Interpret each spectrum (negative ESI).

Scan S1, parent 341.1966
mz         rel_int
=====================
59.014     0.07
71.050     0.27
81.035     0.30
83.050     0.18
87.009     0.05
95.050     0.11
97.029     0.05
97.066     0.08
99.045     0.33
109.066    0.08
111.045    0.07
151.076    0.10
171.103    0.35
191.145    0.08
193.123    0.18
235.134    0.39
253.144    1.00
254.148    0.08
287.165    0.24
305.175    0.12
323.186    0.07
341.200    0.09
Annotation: C18H29O6-; most likely C18H30O6 as [M-H]-. No structure assigned. CE 27.5.
Fragment ions: 59.014 C2H3O2-; 71.050 C4H7O-; 81.035 C5H5O-; 83.050 C5H7O-; 87.009 C3H3O3-; 95.050 C6H7O-; 97.029 C5H5O2-; 97.066 C6H9O-; 99.045 C5H7O2-; 109.066 C7H9O-; 111.045 C6H7O2-; 151.076 C9H11O2-; 171.103 C9H15O3-; 191.145 C13H19O-; 193.123 C12H17O2-; 235.134 C14H19O3-; 253.144 C14H21O4- (C4H8O2 lost); 305.175 C18H25O4- (2 H2O lost); 341.200 C18H29O6- precursor

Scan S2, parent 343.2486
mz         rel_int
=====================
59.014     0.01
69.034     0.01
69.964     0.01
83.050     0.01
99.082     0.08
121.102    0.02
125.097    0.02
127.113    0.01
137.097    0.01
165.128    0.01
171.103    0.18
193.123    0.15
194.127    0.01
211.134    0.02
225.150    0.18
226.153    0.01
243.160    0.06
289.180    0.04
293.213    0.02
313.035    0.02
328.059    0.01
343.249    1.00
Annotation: C19H35O5-; most likely C19H36O5 as [M-H]-. No structure assigned. Class: Fatty Acyls. CE 27.5.
Ranked candidates for C19H36O5 [M-H]-: 9,13-dihydroxy-12-methoxyoctadec-10-enoic acid, CCCCCC(O)C(C=CC(O)CCCCCCCC(=O)O)OC (0.30); 9,13-dihydroxy-10-methoxyoctadec-11-enoic acid, CCCCCC(O)C=CC(OC)C(O)CCCCCCCC(=O)O (0.05); 12,13-dihydroxy-11-methoxy-9-octadecenoic acid, CCCCCC(O)C(O)C(C=CCCCCCCCC(=O)O)OC (0.04); not listed (0.61)
Fragment ions: 59.014 C2H3O2-; 69.034 C4H5O-; 83.050 C5H7O-; 99.082 C6H11O-; 121.102 C9H13-; 125.097 C8H13O-; 127.113 C8H15O-; 137.097 C9H13O-; 165.128 C11H17O-; 171.103 C9H15O3-; 211.134 C12H19O3-; 225.150 C13H21O3-; 243.160 C13H23O4-; 293.213 C18H29O3- (CH6O2 lost); 343.249 C19H35O5- precursor

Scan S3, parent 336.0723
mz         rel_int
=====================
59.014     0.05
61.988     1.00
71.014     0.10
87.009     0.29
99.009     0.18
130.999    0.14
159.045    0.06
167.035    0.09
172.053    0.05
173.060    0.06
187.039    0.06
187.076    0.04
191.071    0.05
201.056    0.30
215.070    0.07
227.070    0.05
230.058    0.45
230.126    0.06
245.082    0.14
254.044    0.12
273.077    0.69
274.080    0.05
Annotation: Precursor ion composition C15H14NO8-; no structure assigned. CE 27.5.
Fragment ions: 59.014 C2H3O2-; 71.014 C3H3O2-; 87.009 C3H3O3-; 99.009 C4H3O3-; 130.999 C4H3O5-; 159.045 C10H7O2-; 167.035 C8H7O4-; 191.071 C11H11O3-; 201.056 C12H9O3-; 230.058 C13H10O4-•; 245.082 C14H13O4- (CHNO4 lost); 254.044 C11H10O7-•

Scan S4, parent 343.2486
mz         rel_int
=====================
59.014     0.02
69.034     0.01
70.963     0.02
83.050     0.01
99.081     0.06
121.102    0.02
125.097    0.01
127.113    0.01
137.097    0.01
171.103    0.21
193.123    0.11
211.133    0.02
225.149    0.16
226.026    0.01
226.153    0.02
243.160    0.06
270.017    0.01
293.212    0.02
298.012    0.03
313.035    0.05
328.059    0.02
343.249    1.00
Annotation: C19H35O5-; most likely C19H36O5 as [M-H]-. No structure assigned. Class: Fatty Acyls. CE 27.5.
Ranked candidates for C19H36O5 [M-H]-: 9,13-dihydroxy-12-methoxyoctadec-10-enoic acid, CCCCCC(O)C(C=CC(O)CCCCCCCC(=O)O)OC (0.30); 9,13-dihydroxy-10-methoxyoctadec-11-enoic acid, CCCCCC(O)C=CC(OC)C(O)CCCCCCCC(=O)O (0.05); 12,13-dihydroxy-11-methoxy-9-octadecenoic acid, CCCCCC(O)C(O)C(C=CCCCCCCCC(=O)O)OC (0.04); not listed (0.61)
Fragment ions: 59.014 C2H3O2-; 69.034 C4H5O-; 83.050 C5H7O-; 99.081 C6H11O-; 121.102 C9H13-; 125.097 C8H13O-; 137.097 C9H13O-; 171.103 C9H15O3-; 211.133 C12H19O3-; 225.149 C13H21O3-; 243.160 C13H23O4-; 293.212 C18H29O3- (CH6O2 lost); 343.249 C19H35O5- precursor

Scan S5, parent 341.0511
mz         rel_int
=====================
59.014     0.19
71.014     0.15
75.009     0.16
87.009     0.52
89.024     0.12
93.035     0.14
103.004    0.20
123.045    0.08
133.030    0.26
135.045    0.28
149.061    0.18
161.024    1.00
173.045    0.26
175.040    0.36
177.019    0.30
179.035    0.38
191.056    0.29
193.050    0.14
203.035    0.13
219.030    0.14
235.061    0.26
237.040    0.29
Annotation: Best ion formula, uncertain: C14H13O10-. CE 27.5.
Fragment ions: 59.014 C2H3O2-; 71.014 C3H3O2-; 75.009 C2H3O3-; 87.009 C3H3O3-; 89.024 C3H5O3-; 93.035 C6H5O-; 103.004 C3H3O4-; 123.045 C7H7O2-; 133.030 C8H5O2-; 135.045 C8H7O2-; 149.061 C9H9O2-; 161.024 C9H5O3-; 173.045 C7H9O5-; 175.040 C10H7O3-; 177.019 C9H5O4-; 179.035 C9H7O4-; 193.050 C10H9O4-; 203.035 C11H7O4-; 219.030 C11H7O5-; 235.061 C12H11O5-; 237.040 C11H9O6-

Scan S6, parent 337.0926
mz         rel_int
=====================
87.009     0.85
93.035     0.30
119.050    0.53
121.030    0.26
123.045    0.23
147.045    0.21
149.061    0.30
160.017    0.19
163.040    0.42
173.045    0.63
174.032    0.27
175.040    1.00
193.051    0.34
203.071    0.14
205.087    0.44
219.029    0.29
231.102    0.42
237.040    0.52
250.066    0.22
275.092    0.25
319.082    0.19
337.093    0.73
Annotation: C16H17O8-; most likely C16H18O8 as [M-H]-. No structure assigned. CE 27.5.
Ranked candidates for C16H18O8 [M-H]-: O=C(C=Cc1ccc(O)cc1)OC1CC(O)(C(=O)O)CC(O)C1O (0.14); O=C(C=Cc1ccc(O)c(O)c1)C1CC(O)(C(=O)O)CC(O)C1O (0.05); 4-P-Coumaroylquinic acid, O=C(C=Cc1ccc(O)cc1)OC1C(O)CC(O)(C(=O)O)CC1O (0.04); O=C(O)C1(O)CC(O)C(O)C(O)(C(=O)C=Cc2ccc(O)cc2)C1 (0.03); not listed (0.74)
Fragment ions: 87.009 C3H3O3-; 93.035 C6H5O-; 119.050 C8H7O-; 121.030 C7H5O2-; 123.045 C7H7O2-; 147.045 C9H7O2-; 149.061 C9H9O2-; 163.040 C9H7O3-; 173.045 C7H9O5-; 174.032 C10H6O3-•; 175.040 C10H7O3-; 193.051 C10H9O4-; 203.071 C12H11O3-; 205.087 C12H13O3-; 219.029 C11H7O5-; 231.102 C14H15O3-; 237.040 C11H9O6-; 275.092 C15H15O5- (CH2O3 lost); 337.093 C16H17O8- precursor

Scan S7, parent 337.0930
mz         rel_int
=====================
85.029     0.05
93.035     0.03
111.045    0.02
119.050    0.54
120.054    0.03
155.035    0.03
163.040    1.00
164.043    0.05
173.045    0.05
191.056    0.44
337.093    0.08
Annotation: [M-H]- of 1,3,4-trihydroxy-5-[(E)-3-(4-hydroxyphenyl)prop-2-enoyl]oxycyclohexane-1-carboxylic acid (C16H18O8); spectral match. O(C(=O)C=Cc1ccc(O)cc1)C1CC(O)(C(=O)O)CC(O)C1O. (Organic oxygen compounds > Organooxygen compounds). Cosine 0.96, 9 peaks. CE 27.5.
Fragment ions: 93.035 C6H5O- (*c1ccc(O)cc1); 111.045 C6H7O2-; 119.050 C8H7O- (*C=Cc1ccc(O)cc1); 155.035 C7H7O4-; 163.040 C9H7O3- coumarate; 173.045 C7H9O5- (*C1CC(O)(C(=O)O)CC(O)C1O); 191.056 C7H11O6- quinate; 337.093 C16H17O8- precursor

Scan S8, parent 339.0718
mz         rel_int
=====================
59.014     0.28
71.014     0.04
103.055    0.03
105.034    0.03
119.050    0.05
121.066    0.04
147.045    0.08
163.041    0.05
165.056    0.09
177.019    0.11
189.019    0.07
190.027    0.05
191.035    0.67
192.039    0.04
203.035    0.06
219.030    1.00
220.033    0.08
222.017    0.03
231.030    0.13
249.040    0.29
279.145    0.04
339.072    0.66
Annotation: C15H15O9-; most likely C15H16O9 as [M-H]-. No structure assigned. CE 27.5.
Ranked candidates for C15H16O9 [M-H]-: O=c1ccoc2cc(O)c(C3OC(CO)C(O)C(O)C3O)c(O)c12 (0.21); O=c1ccoc2c(C3OC(CO)C(O)C(O)C3O)c(O)cc(O)c12 (0.16); 6-c-beta-d-glucopyranosyl-5,7-dihydroxycoumarin, O=c1ccc2c(O)c(C3OC(CO)C(O)C(O)C3O)c(O)cc2o1 (0.16); not listed (0.47)
Fragment ions: 59.014 C2H3O2-; 119.050 C8H7O-; 121.066 C8H9O-; 147.045 C9H7O2-; 163.041 C9H7O3-; 165.056 C9H9O3-; 177.019 C9H5O4-; 191.035 C10H7O4-; 203.035 C11H7O4-; 219.030 C11H7O5-; 231.030 C12H7O5-; 249.040 C12H9O6- (C3H6O3 lost); 339.072 C15H15O9- precursor

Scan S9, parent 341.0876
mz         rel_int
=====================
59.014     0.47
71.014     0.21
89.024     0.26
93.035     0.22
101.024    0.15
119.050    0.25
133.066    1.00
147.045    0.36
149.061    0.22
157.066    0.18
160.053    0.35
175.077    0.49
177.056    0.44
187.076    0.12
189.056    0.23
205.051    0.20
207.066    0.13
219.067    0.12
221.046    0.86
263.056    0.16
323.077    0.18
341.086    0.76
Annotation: Unknown. CE 27.5.

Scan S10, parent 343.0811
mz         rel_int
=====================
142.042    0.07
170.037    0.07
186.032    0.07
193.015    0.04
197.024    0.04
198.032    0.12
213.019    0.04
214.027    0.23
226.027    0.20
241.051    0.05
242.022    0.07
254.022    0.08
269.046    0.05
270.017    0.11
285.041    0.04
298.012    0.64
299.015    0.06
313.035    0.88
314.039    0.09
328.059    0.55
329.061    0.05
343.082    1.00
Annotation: C18H15O7-; most likely C18H16O7 as [M-H]-. No structure assigned. CE 27.5.
Ranked candidates for C18H16O7 [M-H]-: Nevadensin, COc1ccc(-c2cc(=O)c3c(O)c(OC)c(O)c(OC)c3o2)cc1 (0.13); not listed (0.87)
Fragment ions: 193.015 C9H5O5-; 241.051 C14H9O4-; 269.046 C15H9O5- (C3H6O2 lost); 285.041 C15H9O6- (C3H6O lost); 313.035 C16H9O7- (C2H6 lost); 328.059 C17H12O7-•; 343.082 C18H15O7- precursor

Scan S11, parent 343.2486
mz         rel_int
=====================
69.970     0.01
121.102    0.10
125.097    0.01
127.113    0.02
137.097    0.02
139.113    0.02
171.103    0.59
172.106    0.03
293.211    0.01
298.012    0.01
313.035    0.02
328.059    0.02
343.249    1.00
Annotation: C19H35O5-; most likely C19H36O5 as [M-H]-. No structure assigned. Class: Fatty Acyls. CE 27.5.
Ranked candidates for C19H36O5 [M-H]-: 9,13-dihydroxy-10-methoxyoctadec-11-enoic acid, CCCCCC(O)C=CC(OC)C(O)CCCCCCCC(=O)O (0.30); 9,12-dihydroxy-13-methoxyoctadec-10-enoic acid, CCCCCC(OC)C(O)C=CC(O)CCCCCCCC(=O)O (0.06); 9,13-dihydroxy-12-methoxyoctadec-10-enoic acid, CCCCCC(O)C(C=CC(O)CCCCCCCC(=O)O)OC (0.05); not listed (0.59)
Fragment ions: 121.102 C9H13-; 171.103 C9H15O3-; 343.249 C19H35O5- precursor

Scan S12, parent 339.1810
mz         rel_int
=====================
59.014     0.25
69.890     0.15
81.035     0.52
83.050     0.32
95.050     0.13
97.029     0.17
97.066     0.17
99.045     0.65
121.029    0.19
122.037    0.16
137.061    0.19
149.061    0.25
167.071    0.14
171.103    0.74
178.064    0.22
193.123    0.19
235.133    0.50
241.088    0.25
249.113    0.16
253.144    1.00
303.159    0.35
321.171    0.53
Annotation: C18H27O6-; most likely C18H28O6 as [M-H]-. No structure assigned. CE 27.5.
Fragment ions: 59.014 C2H3O2-; 81.035 C5H5O-; 83.050 C5H7O-; 95.050 C6H7O-; 97.029 C5H5O2-; 97.066 C6H9O-; 99.045 C5H7O2-; 121.029 C7H5O2-; 122.037 C7H6O2-•; 137.061 C8H9O2-; 149.061 C9H9O2-; 167.071 C9H11O3-; 171.103 C9H15O3-; 178.064 C10H10O3-•; 235.133 C14H19O3-; 241.088 C15H13O3- (C3H14O3 lost); 249.113 C14H17O4- (C4H10O2 lost); 253.144 C14H21O4- (C4H6O2 lost); 321.171 C18H25O5- (H2O lost)

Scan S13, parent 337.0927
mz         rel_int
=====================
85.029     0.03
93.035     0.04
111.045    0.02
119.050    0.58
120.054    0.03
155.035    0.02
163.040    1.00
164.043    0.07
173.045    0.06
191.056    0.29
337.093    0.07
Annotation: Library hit: 1,3,4-trihydroxy-5-[(E)-3-(4-hydroxyphenyl)prop-2-enoyl]oxycyclohexane-1-carboxylic acid; C16H18O8; [M-H]-; O=C(C=Cc1ccc(O)cc1)OC1CC(O)(C(=O)O)CC(O)C1O. (Organic oxygen compounds > Organooxygen compounds). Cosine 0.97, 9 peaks. CE 27.5.
Fragment ions: 93.035 C6H5O- (*c1ccc(O)cc1); 111.045 C6H7O2-; 119.050 C8H7O- (*C=Cc1ccc(O)cc1); 155.035 C7H7O4-; 163.040 C9H7O3- coumarate; 173.045 C7H9O5- (*C1CC(O)(C(=O)O)CC(O)C1O); 191.056 C7H11O6- quinate; 337.093 C16H17O8- precursor

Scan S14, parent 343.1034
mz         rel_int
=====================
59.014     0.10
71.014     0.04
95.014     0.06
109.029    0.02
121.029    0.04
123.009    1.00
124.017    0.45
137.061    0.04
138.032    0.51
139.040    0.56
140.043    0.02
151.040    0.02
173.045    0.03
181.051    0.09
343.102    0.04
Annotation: C15H19O9-; most likely C15H20O9 as [M-H]-. No structure assigned. Class: Organooxygen compounds. CE 27.5.
Ranked candidates for C15H20O9 [M-H]-: COc1cc(OC2OC(COC(C)=O)C(O)C(O)C2O)ccc1O (in silico) (0.08); COc1cc(O)ccc1OC1OC(COC(C)=O)C(O)C(O)C1O (in silico) (0.05); COc1cc(OC2OC(CO)C(O)C(O)C2OC(C)=O)ccc1O (in silico) (0.03); not listed (0.84)
Fragment ions: 59.014 C2H3O2-; 95.014 C5H3O2-; 124.017 C6H4O3-•; 137.061 C8H9O2-; 138.032 C7H6O3-•; 139.040 C7H7O3-; 181.051 C9H9O4-; 343.102 C15H19O9- precursor

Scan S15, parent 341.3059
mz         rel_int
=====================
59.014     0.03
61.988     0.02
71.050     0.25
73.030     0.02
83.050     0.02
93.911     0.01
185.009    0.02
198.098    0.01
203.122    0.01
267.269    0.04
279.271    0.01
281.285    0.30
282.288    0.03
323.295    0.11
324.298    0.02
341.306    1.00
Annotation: The ion is C21H41O3-. CE 27.5.
Fragment ions: 59.014 C2H3O2-; 71.050 C4H7O-; 73.030 C3H5O2-; 83.050 C5H7O-; 267.269 C18H35O- (C3H6O2 lost); 281.285 C19H37O- (C2H4O2 lost); 323.295 C21H39O2- (H2O lost); 341.306 C21H41O3- precursor

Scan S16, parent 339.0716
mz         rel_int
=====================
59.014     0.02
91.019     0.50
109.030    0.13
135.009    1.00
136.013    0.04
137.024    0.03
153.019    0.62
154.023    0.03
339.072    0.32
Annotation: C15H15O9-; most likely C15H16O9 as [M-H]-. No structure assigned. CE 27.5.
Fragment ions: 109.030 C6H5O2-; 153.019 C7H5O4-; 339.072 C15H15O9- precursor

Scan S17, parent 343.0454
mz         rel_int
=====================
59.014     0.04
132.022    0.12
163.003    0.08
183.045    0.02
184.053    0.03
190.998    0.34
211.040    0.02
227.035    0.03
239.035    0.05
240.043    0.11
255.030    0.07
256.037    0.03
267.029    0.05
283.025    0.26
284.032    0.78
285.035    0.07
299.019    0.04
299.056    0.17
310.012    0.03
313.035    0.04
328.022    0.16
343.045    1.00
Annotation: The ion is C17H11O8-. CE 27.5.
Fragment ions: 59.014 C2H3O2-; 240.043 C14H8O4-•; 284.032 C15H8O6-•; 299.056 C16H11O6- (CO2 lost); 343.045 C17H11O8- precursor

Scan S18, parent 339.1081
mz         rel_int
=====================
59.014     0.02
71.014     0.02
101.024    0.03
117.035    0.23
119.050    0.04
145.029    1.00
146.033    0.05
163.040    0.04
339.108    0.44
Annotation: C16H19O8-; most likely C16H20O8 as [M-H]-. No structure assigned. Class: Cinnamic acids and derivatives. CE 27.5.
Ranked candidates for C16H20O8 [M-H]-: COC1C(O)C(O)C(O)C(O)C1OC(=O)C=Cc1ccc(O)cc1 (0.28); COC1OC(COC(=O)C=Cc2ccc(O)cc2)C(O)C(O)C1O (0.14); not listed (0.58)
Fragment ions: 117.035 C8H5O-; 119.050 C8H7O-; 145.029 C9H5O2-; 163.040 C9H7O3-; 339.108 C16H19O8- precursor

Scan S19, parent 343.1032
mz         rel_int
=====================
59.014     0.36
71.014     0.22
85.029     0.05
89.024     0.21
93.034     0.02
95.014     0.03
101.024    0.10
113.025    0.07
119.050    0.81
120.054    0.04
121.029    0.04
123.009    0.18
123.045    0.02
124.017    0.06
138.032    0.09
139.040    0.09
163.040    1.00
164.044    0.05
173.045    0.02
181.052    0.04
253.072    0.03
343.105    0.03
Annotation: C15H19O9-; most likely C15H20O9 as [M-H]-. No structure assigned. CE 27.5.
Fragment ions: 59.014 C2H3O2-; 71.014 C3H3O2-; 85.029 C4H5O2-; 89.024 C3H5O3-; 101.024 C4H5O3-; 113.025 C5H5O3-; 119.050 C8H7O-; 121.029 C7H5O2-; 139.040 C7H7O3-; 163.040 C9H7O3-; 181.052 C9H9O4-; 343.105 C15H19O9- precursor

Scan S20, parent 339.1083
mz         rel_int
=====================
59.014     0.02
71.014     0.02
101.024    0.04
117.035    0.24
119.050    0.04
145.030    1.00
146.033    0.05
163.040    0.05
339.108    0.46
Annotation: C16H19O8-; most likely C16H20O8 as [M-H]-. No structure assigned. Class: Cinnamic acids and derivatives. CE 27.5.
Ranked candidates for C16H20O8 [M-H]-: COC1C(O)C(O)C(O)C(O)C1OC(=O)C=Cc1ccc(O)cc1 (0.28); COC1OC(COC(=O)C=Cc2ccc(O)cc2)C(O)C(O)C1O (0.14); not listed (0.58)
Fragment ions: 101.024 C4H5O3-; 117.035 C8H5O-; 119.050 C8H7O-; 145.030 C9H5O2-; 163.040 C9H7O3-; 339.108 C16H19O8- precursor

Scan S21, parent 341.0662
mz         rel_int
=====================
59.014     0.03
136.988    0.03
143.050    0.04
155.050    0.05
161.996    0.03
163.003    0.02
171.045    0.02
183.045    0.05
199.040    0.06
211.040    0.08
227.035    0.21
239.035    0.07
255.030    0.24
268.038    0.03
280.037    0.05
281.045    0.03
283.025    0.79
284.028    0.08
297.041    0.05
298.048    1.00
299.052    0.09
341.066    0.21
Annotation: C18H13O7-; most likely C18H14O7 as [M-H]-. No structure assigned. CE 27.5.
Fragment ions: 143.050 C10H7O-; 155.050 C11H7O-; 183.045 C12H7O2-; 199.040 C12H7O3-; 211.040 C13H7O3-; 227.035 C13H7O4-; 297.041 C16H9O6- (C2H4O lost); 298.048 C16H10O6-•; 341.066 C18H13O7- precursor

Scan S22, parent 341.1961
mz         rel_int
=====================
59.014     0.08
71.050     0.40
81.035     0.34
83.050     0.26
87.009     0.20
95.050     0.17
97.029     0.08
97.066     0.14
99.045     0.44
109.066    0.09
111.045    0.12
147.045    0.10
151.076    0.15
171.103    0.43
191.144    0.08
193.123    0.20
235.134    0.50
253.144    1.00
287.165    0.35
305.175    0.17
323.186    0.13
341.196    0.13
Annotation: C18H29O6-; most likely C18H30O6 as [M-H]-. No structure assigned. CE 27.5.
Fragment ions: 59.014 C2H3O2-; 71.050 C4H7O-; 81.035 C5H5O-; 83.050 C5H7O-; 87.009 C3H3O3-; 95.050 C6H7O-; 97.029 C5H5O2-; 97.066 C6H9O-; 99.045 C5H7O2-; 109.066 C7H9O-; 111.045 C6H7O2-; 147.045 C9H7O2-; 151.076 C9H11O2-; 171.103 C9H15O3-; 191.144 C13H19O-; 193.123 C12H17O2-; 235.134 C14H19O3-; 253.144 C14H21O4- (C4H8O2 lost); 287.165 C18H23O3- (3 H2O lost); 305.175 C18H25O4- (2 H2O lost); 323.186 C18H27O5- (H2O lost); 341.196 C18H29O6- precursor

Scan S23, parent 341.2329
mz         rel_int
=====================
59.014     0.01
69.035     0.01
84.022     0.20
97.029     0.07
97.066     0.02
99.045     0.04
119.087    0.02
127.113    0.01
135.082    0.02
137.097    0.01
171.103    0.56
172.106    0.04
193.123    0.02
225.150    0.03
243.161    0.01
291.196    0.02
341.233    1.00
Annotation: C19H33O5-; most likely C19H34O5 as [M-H]-. No structure assigned. Class: Fatty Acyls. CE 27.5.
Fragment ions: 97.029 C5H5O2-; 99.045 C5H7O2-; 171.103 C9H15O3-; 225.150 C13H21O3-; 341.233 C19H33O5- precursor

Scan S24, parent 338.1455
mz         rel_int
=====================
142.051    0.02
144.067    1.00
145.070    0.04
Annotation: Level 4: C13H24NO9-. CE 27.5.
Fragment ions: 144.067 C6H10NO3-

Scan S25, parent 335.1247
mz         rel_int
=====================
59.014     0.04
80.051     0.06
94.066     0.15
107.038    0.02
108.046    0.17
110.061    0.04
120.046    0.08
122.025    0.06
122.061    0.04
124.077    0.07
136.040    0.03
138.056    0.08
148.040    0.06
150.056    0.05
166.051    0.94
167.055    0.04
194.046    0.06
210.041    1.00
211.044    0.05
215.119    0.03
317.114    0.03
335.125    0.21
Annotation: The ion is C16H19N2O6-. CE 27.5.
Fragment ions: 59.014 C2H3O2-; 80.051 C5H6N-; 94.066 C6H8N-; 108.046 C6H6NO-; 120.046 C7H6NO-; 122.025 C6H4NO2-; 124.077 C7H10NO-; 138.056 C7H8NO2-; 148.040 C8H6NO2-; 150.056 C8H8NO2-; 166.051 C8H8NO3-; 194.046 C9H8NO4-; 210.041 C9H8NO5-; 335.125 C16H19N2O6- precursor
